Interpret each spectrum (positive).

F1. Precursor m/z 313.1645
(109.0646, 2%),(123.0799, 2%),(135.0438, 10%) "C8H7O2+",(147.0801, 3%) "C10H11O+",(161.0589, 2%),(163.0386, 14%) "C9H7O3+",(165.0908, 7%) "C10H13O2+",(175.0750, 10%),(177.0903, 2%),(179.0706, 5%) "C10H11O3+",(181.0495, 4%) "C9H9O4+",(189.0916, 2%),(193.0856, 27%) "C11H13O3+",(203.0700, 9%),(211.0962, 8%) "C11H15O4+",(221.0806, 33%),(239.0912, 68%) "C12H15O5+",(257.1017, 59%) "C12H17O6+",(277.1072, 2%),(277.1431, 2%),(295.1532, 10%) "C16H23O5+",(313.1639, 100%) "C16H25O6+ precursor"
Assignment: Likely formula C16H24O6 ([M+H]+, ion C16H25O6+). RT = 4.2 min.
Chance of each structure for C16H24O6 [M+H]+: Pestalotheol A, CC1(C)CC(=O)C2=C(O1)C(O)C1(O)CC(C(C)(C)O)OC1C2 11%; CC1(C)CC(=O)C2=C(CC3(O)CC(C(C)(O)CO)OC3C2)O1 (in silico) 3%; other 86%

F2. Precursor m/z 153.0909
(79.0542, 3%),(83.0854, 2%),(89.0019, 11%),(89.0130, 3%),(91.0541, 5%) "C7H7+",(93.0698, 68%) "C7H9+",(95.0492, 4%) "C6H7O+",(97.0095, 2%),(98.0073, 8%),(98.0179, 3%),(100.0113, 2%),(100.0288, 2%),(107.0854, 6%) "C8H11+",(111.0803, 100%) "C7H11O+",(111.9683, 3%),(112.0179, 13%),(112.0833, 10%),(117.9592, 4%),(125.0595, 2%),(125.0961, 5%) "C8H13O+",(135.0802, 3%),(153.0909, 20%) "C9H13O2+ precursor"
Assignment: Ion formula C9H13O2+; adduct and structure open. RT = 4.2 min

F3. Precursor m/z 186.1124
(81.0700, 10%) "C6H9+",(109.0647, 100%) "C7H9O+",(111.0439, 8%) "C6H7O2+",(123.0803, 19%),(131.0357, 5%),(141.0907, 2%),(169.0857, 28%) "C9H13O3+"
Assignment: Ion formula C9H16NO3+; adduct and structure open. RT = 4.1 min

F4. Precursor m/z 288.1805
(107.0857, 24%) "C8H11+",(109.0648, 20%) "C7H9O+",(123.0805, 24%),(135.0801, 56%) "C9H11O+",(137.0596, 31%) "C8H9O2+",(153.0906, 37%) "C9H13O2+",(165.0909, 22%),(175.1117, 58%) "C12H15O+",(177.0909, 68%) "C11H13O2+",(193.1224, 32%) "C12H17O2+",(195.1014, 66%) "C11H15O3+",(201.0428, 35%),(206.0889, 55%),(213.1116, 36%) "C11H17O4+",(217.1225, 35%) "C14H17O2+",(219.0543, 22%),(234.0844, 32%),(235.1327, 100%) "C14H19O3+",(252.0948, 36%),(253.1067, 32%),(253.1429, 44%) "C14H21O4+",(288.1804, 63%) "C14H26NO5+ precursor"
Assignment: Likely formula C14H22O5 ([M+NH4]+, ion C14H26NO5+). RT = 4.1 min

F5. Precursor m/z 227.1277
(93.0698, 3%),(107.0854, 13%) "C8H11+",(109.0647, 18%) "C7H9O+",(111.0439, 7%) "C6H7O2+",(121.0647, 4%) "C8H9O+",(121.1010, 17%) "C9H13+",(123.0802, 58%),(123.1164, 9%) "C9H15+",(125.0957, 4%) "C8H13O+",(139.1115, 70%) "C9H15O+",(147.1165, 3%),(149.0599, 3%),(149.0959, 25%) "C10H13O+",(151.0752, 41%) "C9H11O2+",(153.0542, 8%) "C8H9O3+",(163.1119, 5%) "C11H15O+",(167.0698, 3%),(167.1065, 100%) "C10H15O2+",(169.0858, 10%) "C9H13O3+",(191.1064, 15%) "C12H15O2+",(209.1170, 58%) "C12H17O3+",(227.1265, 4%) "C12H19O4+ precursor"
Assignment: Likely formula C12H18O4 ([M+H]+, ion C12H19O4+). RT = 4.2 min

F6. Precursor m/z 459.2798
(87.0440, 8%) "C4H7O2+",(89.0597, 100%) "C4H9O2+",(131.0698, 3%),(133.0858, 56%) "C6H13O3+",(177.1116, 14%) "C8H17O4+"
Assignment: Ion formula C20H43O11+; adduct and structure open. RT = 4.1 min

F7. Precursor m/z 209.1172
(84.9597, 52%),(85.9633, 8%),(102.9704, 10%),(107.0853, 14%) "C8H11+",(109.0647, 29%) "C7H9O+",(121.1011, 31%) "C9H13+",(123.0803, 67%),(123.1167, 18%) "C9H15+",(125.0962, 8%) "C8H13O+",(125.9865, 9%),(126.9727, 6%),(126.9897, 6%),(136.0466, 11%),(139.1116, 100%) "C9H15O+",(143.9965, 16%),(145.0001, 12%),(149.0961, 33%) "C10H13O+",(151.0752, 48%) "C9H11O2+",(153.0552, 7%) "C8H9O3+",(167.1065, 88%) "C10H15O2+",(191.1057, 14%) "C12H15O2+",(209.1162, 19%) "C12H17O3+ precursor"
Assignment: Ion formula C12H17O3+; adduct and structure open. Possibly an in-source product of F5. RT = 4.2 min

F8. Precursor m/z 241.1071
(93.0698, 6%) "C7H9+",(97.0283, 15%) "C5H5O2+",(111.0803, 8%) "C7H11O+",(113.0596, 12%) "C6H9O2+",(115.0389, 12%) "C5H7O3+",(121.0646, 5%) "C8H9O+",(123.0439, 24%) "C7H7O2+",(135.0802, 5%) "C9H11O+",(137.0596, 5%) "C8H9O2+",(153.0545, 5%) "C8H9O3+",(153.0909, 11%) "C9H13O2+",(155.0701, 21%) "C8H11O3+",(163.0752, 16%) "C10H11O2+",(165.0544, 7%) "C9H9O3+",(171.1013, 9%) "C9H15O3+",(177.0909, 6%) "C11H13O2+",(181.0857, 41%) "C10H13O3+",(183.0650, 100%) "C9H11O4+",(195.1013, 27%) "C11H15O3+",(205.0859, 5%) "C12H13O3+",(223.0964, 11%) "C12H15O4+",(241.1068, 82%) "C12H17O5+ precursor"
Assignment: Likely formula C12H16O5 ([M+H]+, ion C12H17O5+). RT = 4.1 min.
Chance of each structure for C12H16O5 [M+H]+: CC1(C)OC2CC34CC(OC3CC(=O)O4)C2O1 19%; other 81%

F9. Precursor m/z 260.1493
(95.0855, 2%),(97.0647, 17%) "C6H9O+",(99.0439, 5%) "C5H7O2+",(109.0648, 5%) "C7H9O+",(109.1013, 3%),(121.0649, 4%) "C8H9O+",(121.1010, 2%),(123.0803, 11%),(127.0559, 12%),(137.0961, 5%) "C9H13O+",(161.0957, 2%),(167.0702, 100%) "C9H11O3+",(167.1066, 3%),(169.0856, 2%),(179.1065, 13%) "C11H15O2+",(183.1013, 3%),(185.0807, 71%) "C9H13O4+",(197.1171, 9%) "C11H17O3+",(207.1016, 7%) "C12H15O3+",(225.1117, 20%) "C12H17O4+",(225.1300, 8%),(243.1225, 27%) "C12H19O5+"
Assignment: Ion formula C12H22NO5+; adduct and structure open. RT = 4.1 min

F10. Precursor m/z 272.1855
(107.0852, 5%) "C8H11+",(109.0648, 4%) "C7H9O+",(121.1008, 5%) "C9H13+",(123.0803, 21%),(139.1116, 29%) "C9H15O+",(149.0961, 11%) "C10H13O+",(151.0751, 21%),(153.0546, 4%),(167.1065, 58%) "C10H15O2+",(169.0858, 2%),(191.1066, 8%) "C12H15O2+",(209.1170, 100%) "C12H17O3+",(227.1276, 8%) "C12H19O4+",(237.1119, 2%)
Assignment: Likely formula C14H22O4 ([M+NH4]+, ion C14H26NO4+). RT = 4.2 min

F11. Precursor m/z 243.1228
(83.0492, 10%) "C5H7O+",(85.0284, 17%) "C4H5O2+",(95.0854, 12%) "C7H11+",(97.0648, 40%) "C6H9O+",(99.0439, 10%) "C5H7O2+",(109.0648, 11%) "C7H9O+",(109.1012, 10%) "C8H13+",(121.0647, 17%) "C8H9O+",(123.0803, 29%),(137.0958, 24%) "C9H13O+",(141.0545, 14%) "C7H9O3+",(155.1063, 9%) "C9H15O2+",(161.0960, 8%) "C11H13O+",(165.0909, 36%) "C10H13O2+",(167.0702, 100%) "C9H11O3+",(179.1063, 28%) "C11H15O2+",(183.1017, 20%) "C10H15O3+",(185.0809, 31%) "C9H13O4+",(197.1171, 7%) "C11H17O3+",(207.1010, 11%) "C12H15O3+",(225.1118, 15%) "C12H17O4+",(243.1221, 10%) "C12H19O5+ precursor"
Assignment: Ion formula C12H19O5+; adduct and structure open. Co-elutes with F9, which gives this ion as a fragment: possibly formed in the source. RT = 4.1 min

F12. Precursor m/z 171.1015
(83.0855, 24%) "C6H11+",(93.0698, 27%) "C7H9+",(97.0074, 2%),(107.0854, 25%) "C8H11+",(111.0803, 100%) "C7H11O+",(125.0959, 78%) "C8H13O+",(129.0907, 2%),(130.0077, 2%),(148.0182, 4%),(153.0908, 22%) "C9H13O2+"
Assignment: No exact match. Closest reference: 3-phenyllactic acid, O=C(O)C(O)Cc1ccccc1 ([M+H]+ 167.0703), shifted by +4.0313 (+H4). Formula C9H14O3, [M+H]+. Most simply four more hydrogens, position undetermined. Treat the relationship as a lead only. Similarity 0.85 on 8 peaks. RT = 4.2 min

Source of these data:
Instrument: Q Exactive
Run type: blank
Data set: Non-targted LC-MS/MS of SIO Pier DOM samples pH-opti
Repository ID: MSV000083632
